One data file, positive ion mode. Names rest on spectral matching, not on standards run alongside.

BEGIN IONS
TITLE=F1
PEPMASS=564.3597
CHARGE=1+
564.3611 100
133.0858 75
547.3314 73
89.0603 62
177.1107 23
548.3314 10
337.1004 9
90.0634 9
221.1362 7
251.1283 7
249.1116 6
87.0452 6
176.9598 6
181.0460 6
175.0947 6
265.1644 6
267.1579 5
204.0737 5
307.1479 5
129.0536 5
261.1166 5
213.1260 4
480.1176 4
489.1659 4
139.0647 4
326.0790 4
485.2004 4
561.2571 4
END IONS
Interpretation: [M+NH4]+ of C24H50O13. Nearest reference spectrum dodecaethylene glycol, OCCOCCOCCOCCOCCOCCOCCOCCOCCOCCOCCOCCO; the fit is partial, so an isomer is as likely. Class: Organic oxygen compounds > Organooxygen compounds. Retention time: 2.7 min.
Peak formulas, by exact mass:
  m/z 89.0603 C4H9O2+
  m/z 133.0858 C6H13O3+
  m/z 265.1644 C12H25O6+
  m/z 547.3314 C24H51O13+ (NH3 lost)
  m/z 564.3611 precursor

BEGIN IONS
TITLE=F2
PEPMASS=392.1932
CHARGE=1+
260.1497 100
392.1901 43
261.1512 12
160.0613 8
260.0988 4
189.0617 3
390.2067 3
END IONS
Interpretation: Ion C18H26N5O5+, likely [M+H]+ of C18H25N5O5; structure open. Likely class: Purine nucleosides. (p = 0.94). Retention time: 2.8 min.
Chance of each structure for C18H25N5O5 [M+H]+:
  CCCCCC(O)c1cnc2c3ncn(C4OC(CO)C(O)C4O)c3ncn12 (in silico), p=19%
  CCCCCC(O)C#Cc1nc(N)c2ncn(C3OC(CO)C(O)C3O)c2n1, p=12%
  none of these, p=69%
Peak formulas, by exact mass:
  m/z 160.0613 C7H6N5+
  m/z 260.1497 C13H18N5O+ (C5H8O4 lost)
  m/z 392.1901 precursor

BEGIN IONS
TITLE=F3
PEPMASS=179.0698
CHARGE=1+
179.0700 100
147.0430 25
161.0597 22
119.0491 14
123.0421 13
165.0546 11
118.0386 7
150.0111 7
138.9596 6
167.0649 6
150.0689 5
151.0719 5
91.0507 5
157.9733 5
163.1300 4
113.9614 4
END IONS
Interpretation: Ion C10H11O3+, likely [M+H]+ of C10H10O3; structure open. (p = 0.91). Retention time: 2.9 min.
Chance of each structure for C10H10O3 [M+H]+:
  Methyl 4-hydroxycinnamate, COC(=O)C=Cc1ccc(O)cc1, p=19%
  3-(3-hydroxy-4-methoxyphenyl)prop-2-enal, COc1ccc(C=CC=O)cc1O, p=8%
  3-(2-hydroxy-3-methoxyphenyl)prop-2-enal, COc1cccc(C=CC=O)c1O, p=6%
  Coniferyl aldehyde, COc1cc(C=CC=O)ccc1O, p=5%
  none of these, p=62%
Peak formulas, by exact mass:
  m/z 119.0491 C8H7O+ (C2H4O2 lost)
  m/z 147.0430 C9H7O2+ (CH4O lost)
  m/z 161.0597 C10H9O2+ (H2O lost)
  m/z 165.0546 C9H9O3+ (CH2 lost)
  m/z 179.0700 precursor

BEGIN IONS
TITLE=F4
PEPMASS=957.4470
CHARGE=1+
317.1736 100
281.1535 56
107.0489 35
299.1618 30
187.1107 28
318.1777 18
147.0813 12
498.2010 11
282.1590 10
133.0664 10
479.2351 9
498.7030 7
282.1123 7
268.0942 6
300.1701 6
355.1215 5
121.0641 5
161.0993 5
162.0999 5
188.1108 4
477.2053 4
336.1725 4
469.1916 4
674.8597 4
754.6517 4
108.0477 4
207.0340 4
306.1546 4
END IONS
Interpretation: Ion formula C50H69O18+; adduct and structure open. (p = 0.94). Retention time: 3.0 min.
Chance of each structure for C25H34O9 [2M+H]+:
  OCC1OC(OC(CCc2ccc(O)cc2)CC(O)CCc2ccc(O)cc2)C(O)C(O)C1O, p=30%
  none of these, p=70%
Peak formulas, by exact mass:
  m/z 107.0489 C7H7O+
  m/z 121.0641 C8H9O+
  m/z 187.1107 C13H15O+
  m/z 281.1535 C19H21O2+
  m/z 317.1736 C19H25O4+
  m/z 355.1215 C13H23O11+
  m/z 498.2010 C31H30O6+•

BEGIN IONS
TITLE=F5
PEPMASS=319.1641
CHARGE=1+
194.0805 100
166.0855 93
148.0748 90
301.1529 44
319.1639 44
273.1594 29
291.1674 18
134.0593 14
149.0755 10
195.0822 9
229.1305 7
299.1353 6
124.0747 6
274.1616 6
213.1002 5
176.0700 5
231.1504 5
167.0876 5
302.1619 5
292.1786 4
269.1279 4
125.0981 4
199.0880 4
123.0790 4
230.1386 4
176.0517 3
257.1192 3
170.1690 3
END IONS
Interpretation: Ion C17H23N2O4+, likely [M+H]+ of C17H22N2O4; structure open. (p = 0.94). Retention time: 3.3 min.
Peak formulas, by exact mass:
  m/z 124.0747 C7H10NO+ (C10H13NO3 lost)
  m/z 134.0593 C8H8NO+ (C9H15NO3 lost)
  m/z 148.0748 C9H10NO+ (C8H13NO3 lost)
  m/z 166.0855 C9H12NO2+ (C8H11NO2 lost)
  m/z 176.0700 C10H10NO2+ (C7H13NO2 lost)
  m/z 194.0805 C10H12NO3+ (C7H11NO lost)
  m/z 269.1279 C16H17N2O2+ (CH6O2 lost)
  m/z 273.1594 C16H21N2O2+ (CH2O2 lost)
  m/z 301.1529 C17H21N2O3+ (H2O lost)
  m/z 319.1639 precursor

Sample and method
Sample origin: Homo sapiens
MS platform: maXis
Material: feces
Project: Danone fermentation study
Keywords: fecal, fermentation, fermented foods
